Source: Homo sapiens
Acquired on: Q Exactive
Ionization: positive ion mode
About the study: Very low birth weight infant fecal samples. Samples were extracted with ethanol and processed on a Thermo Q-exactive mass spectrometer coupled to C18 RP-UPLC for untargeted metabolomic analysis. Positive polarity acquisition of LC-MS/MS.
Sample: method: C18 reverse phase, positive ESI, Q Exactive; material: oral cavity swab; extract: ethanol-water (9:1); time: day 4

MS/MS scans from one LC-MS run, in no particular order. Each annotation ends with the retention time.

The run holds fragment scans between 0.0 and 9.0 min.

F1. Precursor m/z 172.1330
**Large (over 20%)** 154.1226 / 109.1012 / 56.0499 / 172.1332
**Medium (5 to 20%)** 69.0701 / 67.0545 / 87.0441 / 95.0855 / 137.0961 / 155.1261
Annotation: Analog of gamma-Decalactone (CCCCCCC1CCC(=O)O1); mass difference +0.9952, +N -CH. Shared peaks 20, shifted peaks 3. Likely C9H17NO2, observed as [M+H]+. The formula is firmer than the structure. Elutes at 1.88 min.
Peaks: 172.1332 precursor; 154.1226 C9H16NO+ (loss of H2O); 109.1012 C8H13+ (loss of CH5NO2); 95.0855 C7H11+ (loss of C2H7NO2); 69.0701 C5H9+ (loss of C4H9NO2); 67.0545 C5H7+ (loss of C4H11NO2); 56.0499 C3H6N+ (loss of C6H12O2)

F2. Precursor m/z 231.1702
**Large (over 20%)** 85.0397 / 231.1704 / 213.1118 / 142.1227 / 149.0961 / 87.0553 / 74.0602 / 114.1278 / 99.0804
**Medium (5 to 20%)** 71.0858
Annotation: Likely formula C11H22N2O3 ([M+H]+, ion C11H23N2O3+). Elutes at 2.33 min.
Peaks: 231.1704 precursor; 149.0961 C10H13O+ (loss of CH10N2O2); 142.1227 C8H16NO+ (loss of C3H7NO2); 114.1278 C7H16N+ (loss of C4H7NO3); 99.0804 C6H11O+ (loss of C5H12N2O2); 87.0553 C3H7N2O+ (loss of C8H16O2); 85.0397 C3H5N2O+ (loss of C8H18O2); 74.0602 C3H8NO+ (loss of C8H15NO2); 71.0858 C5H11+ (loss of C6H12N2O3)

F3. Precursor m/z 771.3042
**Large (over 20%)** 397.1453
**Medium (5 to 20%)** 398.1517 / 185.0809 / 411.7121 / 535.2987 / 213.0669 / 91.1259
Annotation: Composition C34H52NaO18+; not identified further. Elutes at 1.64 min.
Peaks: 535.2987 C22H47O14+; 398.1517 C26H22O4+•; 185.0809 C9H13O4+

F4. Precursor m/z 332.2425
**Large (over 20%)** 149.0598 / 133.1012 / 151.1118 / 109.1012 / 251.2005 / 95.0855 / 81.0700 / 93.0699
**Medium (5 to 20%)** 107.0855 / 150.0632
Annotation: Ion formula probably C17H34NO5+. Elutes at 3.46 min.
Peaks: 251.2005 C16H27O2+ (loss of CH7NO3); 151.1118 C10H15O+ (loss of C7H19NO4); 149.0598 C9H9O2+ (loss of C8H25NO3); 109.1012 C8H13+; 107.0855 C8H11+; 95.0855 C7H11+; 93.0699 C7H9+; 81.0700 C6H9+

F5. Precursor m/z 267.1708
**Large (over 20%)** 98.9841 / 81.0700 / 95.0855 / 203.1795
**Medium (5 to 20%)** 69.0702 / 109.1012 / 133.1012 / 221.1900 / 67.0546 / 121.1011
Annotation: Likely formula C12H27O4P ([M+H]+, ion C12H28O4P+). Elutes at 4.07 min.
Peaks: 109.1012 C8H13+ (loss of C4H15O4P); 98.9841 H4O4P+ (loss of C12H24); 95.0855 C7H11+ (loss of C5H17O4P); 81.0700 C6H9+ (loss of C6H19O4P); 69.0702 C5H9+ (loss of C7H19O4P); 67.0546 C5H7+
Structure candidates for C12H27O4P [M+H]+, most likely first: Tributyl phosphate, CCCCOP(=O)(OCCCC)OCCCC, p=0.06; Triisobutyl phosphate, CC(C)COP(=O)(OCC(C)C)OCC(C)C, p=0.04; not listed, p=0.90

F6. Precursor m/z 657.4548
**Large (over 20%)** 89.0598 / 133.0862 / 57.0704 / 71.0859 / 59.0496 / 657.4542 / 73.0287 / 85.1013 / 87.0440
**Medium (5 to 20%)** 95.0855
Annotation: Composition C36H65O10+; not identified further. This ion alone may not settle the call. Elutes at 5.25 min.
Peaks: 657.4542 precursor; 95.0855 C7H11+; 87.0440 C4H7O2+; 85.1013 C6H13+; 73.0287 C3H5O2+; 71.0859 C5H11+; 59.0496 C3H7O+; 57.0704 C4H9+

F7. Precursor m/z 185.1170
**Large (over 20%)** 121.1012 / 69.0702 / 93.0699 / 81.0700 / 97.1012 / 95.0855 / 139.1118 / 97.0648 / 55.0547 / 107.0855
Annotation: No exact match. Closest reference: Allyl hexanoate, C=CCOC(=O)CCCCC ([M+H]+ 157.1223), shifted by +27.9949 (+CO). 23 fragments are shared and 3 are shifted. Likely C10H16O3, observed as [M+H]+. The link is tentative. Elutes at 2.53 min.
Peaks: 139.1118 C9H15O+ (loss of CH2O2); 97.1012 C7H13+ (loss of C3H4O3); 97.0648 C6H9O+ (loss of C4H8O2); 95.0855 C7H11+ (loss of C3H6O3); 93.0699 C7H9+ (loss of C3H8O3); 81.0700 C6H9+ (loss of C4H8O3); 69.0702 C5H9+ (loss of C5H8O3); 55.0547 C4H7+ (loss of C6H10O3)

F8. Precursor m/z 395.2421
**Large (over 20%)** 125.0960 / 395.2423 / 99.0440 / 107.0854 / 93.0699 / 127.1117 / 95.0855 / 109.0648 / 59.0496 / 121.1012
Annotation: Ion formula probably C22H35O6+. Elutes at 2.74 min.
Peaks: 395.2423 precursor; 127.1117 C8H15O+; 109.0648 C7H9O+; 107.0854 C8H11+; 99.0440 C5H7O2+; 95.0855 C7H11+; 93.0699 C7H9+; 59.0496 C3H7O+
Structure candidates for C22H34O6 [M+H]+, most likely first: CC1(C)OC2(CCC(C)(C3CCC(C4(C)CCC(=O)O4)O3)O2)C2(C)CCC1O2, p=0.23; not listed, p=0.77

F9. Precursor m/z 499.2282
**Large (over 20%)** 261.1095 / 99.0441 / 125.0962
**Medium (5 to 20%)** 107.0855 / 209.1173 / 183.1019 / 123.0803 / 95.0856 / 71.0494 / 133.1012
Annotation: Likely formula C13H18O4 ([2M+Na]+, ion C26H36NaO8+). Likely class: Benzene and substituted derivatives. This ion alone may not settle the call. Elutes at 2.97 min.
Peaks: 261.1095 C13H18NaO4+; 209.1173 C12H17O3+; 183.1019 C10H15O3+; 107.0855 C8H11+; 99.0441 C5H7O2+; 95.0856 C7H11+; 71.0494 C4H7O+

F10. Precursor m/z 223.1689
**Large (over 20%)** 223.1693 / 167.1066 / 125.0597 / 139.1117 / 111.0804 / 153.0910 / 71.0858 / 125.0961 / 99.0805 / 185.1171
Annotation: Composition C14H23O2+; not identified further. Elutes at 4.16 min.
Peaks: 223.1693 precursor; 167.1066 C10H15O2+ (loss of C4H8); 153.0910 C9H13O2+ (loss of C5H10); 139.1117 C9H15O+ (loss of C5H8O); 125.0597 C7H9O2+ (loss of C7H14); 111.0804 C7H11O+ (loss of C7H12O); 99.0805 C6H11O+ (loss of C8H12O); 71.0858 C5H11+ (loss of C9H12O2)

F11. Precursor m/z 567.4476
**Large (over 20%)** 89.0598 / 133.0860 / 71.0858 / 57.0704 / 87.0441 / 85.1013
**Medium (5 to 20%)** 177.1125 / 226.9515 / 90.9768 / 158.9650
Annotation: Likely formula C30H62O9 ([M+H]+, ion C30H63O9+). Likely class: Organooxygen compounds. Elutes at 4.83 min.
Peaks: 177.1125 C8H17O4+; 89.0598 C4H9O2+; 87.0441 C4H7O2+; 85.1013 C6H13+; 71.0858 C5H11+; 57.0704 C4H9+
Structure candidates for C30H62O9 [M+H]+, most likely first: CCCCCCCCCCCCCCOCCOCCOCCOCCOCCOCCOCCOCCO, p=0.51; not listed, p=0.49
